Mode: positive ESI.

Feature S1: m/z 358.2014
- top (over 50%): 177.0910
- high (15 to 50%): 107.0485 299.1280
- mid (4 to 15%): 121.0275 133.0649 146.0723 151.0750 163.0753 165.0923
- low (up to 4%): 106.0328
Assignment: Peaks explained: 299.1280 C18H19O4+, 177.0910 C11H13O2+. Composition C21H28NO4+; not identified further. Estimated probability 0.99. It comes off at 4.8 min.

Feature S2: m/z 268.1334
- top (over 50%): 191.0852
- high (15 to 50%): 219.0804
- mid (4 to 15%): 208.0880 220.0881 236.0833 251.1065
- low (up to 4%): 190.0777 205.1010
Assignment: Peaks explained: 251.1065 C17H15O2+, 219.0804 C16H11O+, 191.0852 C15H11+. Composition C17H18NO2+; not identified further. Likely class: Aporphines. Estimated probability 0.99. It comes off at 4.8 min.

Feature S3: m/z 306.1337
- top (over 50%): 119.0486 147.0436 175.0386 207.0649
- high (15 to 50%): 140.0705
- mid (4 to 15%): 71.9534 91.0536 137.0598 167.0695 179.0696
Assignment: Assigned ions: 175.0386 C10H7O3+, 147.0436 C9H7O2+. C16H20NO5+; most likely C16H19NO5 as [M+H]+. No structure assigned. Likely class: Cinnamic acids and derivatives. Estimated probability 0.73. It comes off at 4.8 min.
Possible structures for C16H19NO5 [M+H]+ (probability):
- COc1cc(C=CC(=O)N2CCC(=O)CC2)cc(OC)c1O (0.10)
- not listed (0.90)

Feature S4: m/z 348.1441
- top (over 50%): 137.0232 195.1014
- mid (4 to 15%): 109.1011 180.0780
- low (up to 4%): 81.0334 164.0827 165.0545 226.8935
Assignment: Composition C18H22NO6+; not identified further. Estimated probability 0.97. It comes off at 4.8 min.

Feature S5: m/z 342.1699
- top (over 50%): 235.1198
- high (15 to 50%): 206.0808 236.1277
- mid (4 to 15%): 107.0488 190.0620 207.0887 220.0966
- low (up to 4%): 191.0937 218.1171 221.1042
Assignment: Composition C20H24NO4+; not identified further. Estimated probability 0.96. It comes off at 4.8 min.

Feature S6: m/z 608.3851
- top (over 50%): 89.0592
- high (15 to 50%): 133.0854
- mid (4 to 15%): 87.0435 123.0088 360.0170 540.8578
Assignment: Best structure, with high confidence: HO-PEG13-OH, OCCOCCOCCOCCOCCOCCOCCOCCOCCOCCOCCOCCOCCO (C26H54O14, [M+NH4]+). Likely class: Organooxygen compounds. Estimated probability 0.95. It comes off at 4.8 min.
Possible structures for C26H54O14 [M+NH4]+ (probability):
- HO-PEG13-OH, OCCOCCOCCOCCOCCOCCOCCOCCOCCOCCOCCOCCOCCO (0.95)
- not listed (0.05)

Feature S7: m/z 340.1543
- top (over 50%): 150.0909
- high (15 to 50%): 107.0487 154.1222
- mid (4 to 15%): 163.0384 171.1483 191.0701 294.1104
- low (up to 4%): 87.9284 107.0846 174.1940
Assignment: Fragment formulas: 154.1222 C9H16NO+, 150.0909 C9H12NO+. Level 4: C20H21NO4 | [M+H]+. It comes off at 4.8 min.

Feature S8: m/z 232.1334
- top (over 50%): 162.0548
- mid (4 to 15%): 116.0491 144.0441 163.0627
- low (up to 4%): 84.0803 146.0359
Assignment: Composition C14H18NO2+; not identified further. Estimated probability 0.96. It comes off at 4.9 min.

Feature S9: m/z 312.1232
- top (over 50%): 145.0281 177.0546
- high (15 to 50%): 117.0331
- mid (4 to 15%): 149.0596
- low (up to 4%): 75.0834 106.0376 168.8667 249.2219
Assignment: Composition C18H18NO4+; not identified further. Estimated probability 1.00. It comes off at 4.9 min.

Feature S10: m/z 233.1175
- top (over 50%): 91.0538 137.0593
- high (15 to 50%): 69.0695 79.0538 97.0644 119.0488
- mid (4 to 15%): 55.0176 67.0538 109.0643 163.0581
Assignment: Composition C14H17O3+; not identified further. Estimated probability 1.00. It comes off at 4.9 min.

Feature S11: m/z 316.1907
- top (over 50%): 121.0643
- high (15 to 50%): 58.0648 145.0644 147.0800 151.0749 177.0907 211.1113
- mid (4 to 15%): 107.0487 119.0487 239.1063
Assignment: C19H26NO3+; most likely C19H25NO3 as [M+H]+. No structure assigned. Estimated probability 0.99. It comes off at 5.0 min.

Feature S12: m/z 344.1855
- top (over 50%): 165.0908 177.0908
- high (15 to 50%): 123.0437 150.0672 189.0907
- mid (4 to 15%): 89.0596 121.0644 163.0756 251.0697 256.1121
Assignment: Peaks explained: 189.0907 C12H13O2+, 177.0908 C11H13O2+, 165.0908 C10H13O2+, 163.0756 C10H11O2+, 123.0437 C7H7O2+, 121.0644 C8H9O+. Composition C20H26NO4+; not identified further. Estimated probability 1.00. It comes off at 5.0 min.

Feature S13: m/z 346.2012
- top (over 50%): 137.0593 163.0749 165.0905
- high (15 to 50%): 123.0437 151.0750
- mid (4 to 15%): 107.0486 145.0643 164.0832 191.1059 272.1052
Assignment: Composition C20H28NO4+; not identified further. Estimated probability 0.99. It comes off at 5.0 min.

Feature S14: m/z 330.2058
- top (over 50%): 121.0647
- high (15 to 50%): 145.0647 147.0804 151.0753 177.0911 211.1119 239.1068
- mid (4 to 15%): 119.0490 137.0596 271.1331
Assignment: Assigned ions: 211.1119 C15H15O+, 177.0911 C11H13O2+, 151.0753 C9H11O2+, 147.0804 C10H11O+, 145.0647 C10H9O+, 121.0647 C8H9O+. Composition C20H28NO3+; not identified further. Estimated probability 0.95. It comes off at 5.0 min.

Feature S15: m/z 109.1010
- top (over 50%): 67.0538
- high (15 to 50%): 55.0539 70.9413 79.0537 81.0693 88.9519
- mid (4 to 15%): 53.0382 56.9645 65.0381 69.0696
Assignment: Composition C8H13+; not identified further. Estimated probability 1.00. It comes off at 5.0 min.

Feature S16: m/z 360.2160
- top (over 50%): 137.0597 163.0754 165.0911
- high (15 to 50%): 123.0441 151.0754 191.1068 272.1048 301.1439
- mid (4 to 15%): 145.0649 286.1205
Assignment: Composition C21H30NO4+; not identified further. Estimated probability 0.96. It comes off at 5.0 min.

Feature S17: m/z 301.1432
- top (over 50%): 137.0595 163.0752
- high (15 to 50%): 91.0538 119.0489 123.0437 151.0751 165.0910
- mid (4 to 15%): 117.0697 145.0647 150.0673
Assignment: Main product ions: 163.0752 C10H11O2+, 151.0751 C9H11O2+, 137.0595 C8H9O2+, 123.0437 C7H7O2+. Composition C18H21O4+; not identified further. Estimated probability 1.00. It comes off at 5.0 min.

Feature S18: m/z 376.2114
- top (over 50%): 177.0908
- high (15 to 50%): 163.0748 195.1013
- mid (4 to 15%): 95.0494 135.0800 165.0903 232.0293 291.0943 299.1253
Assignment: C21H30NO5+; most likely C21H26O5 as [M+NH4]+. No structure assigned. Estimated probability 0.92. It comes off at 5.0 min.

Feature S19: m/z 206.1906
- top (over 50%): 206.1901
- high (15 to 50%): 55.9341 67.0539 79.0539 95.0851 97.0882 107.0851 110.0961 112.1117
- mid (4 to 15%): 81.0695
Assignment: Composition C14H24N+; not identified further. Estimated probability 0.98. It comes off at 5.1 min.

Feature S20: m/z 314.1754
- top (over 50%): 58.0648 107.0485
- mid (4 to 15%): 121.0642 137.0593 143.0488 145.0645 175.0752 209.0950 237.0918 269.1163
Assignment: Level 2: Lotusine | C19H24NO3 | [M]+ | COc1cc2c(cc1O)CC[N+](C)(C)C2Cc1ccc(O)cc1 The spectrum does not separate it from Magnocurarine (COc1cc2c(cc1O)C(Cc1ccc(O)cc1)[N+](C)(C)CC2). Compound class: Isoquinolines and derivatives. It comes off at 5.1 min.

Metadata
Species: Piper fimbriulatum
Preparation in this study: Plant extracts analysed by untargeted LC-MS/MS on an Orbitrap ID-X; injection volume 1 uL for samples, 10 uL for blanks.
Sample metadata: method: Orbitrap ID-X, LC-MS/MS
Dataset: MZmine-GNPS FBMN-IIMN Workshop Prague 2021 Raw and Processeed Data
Accession: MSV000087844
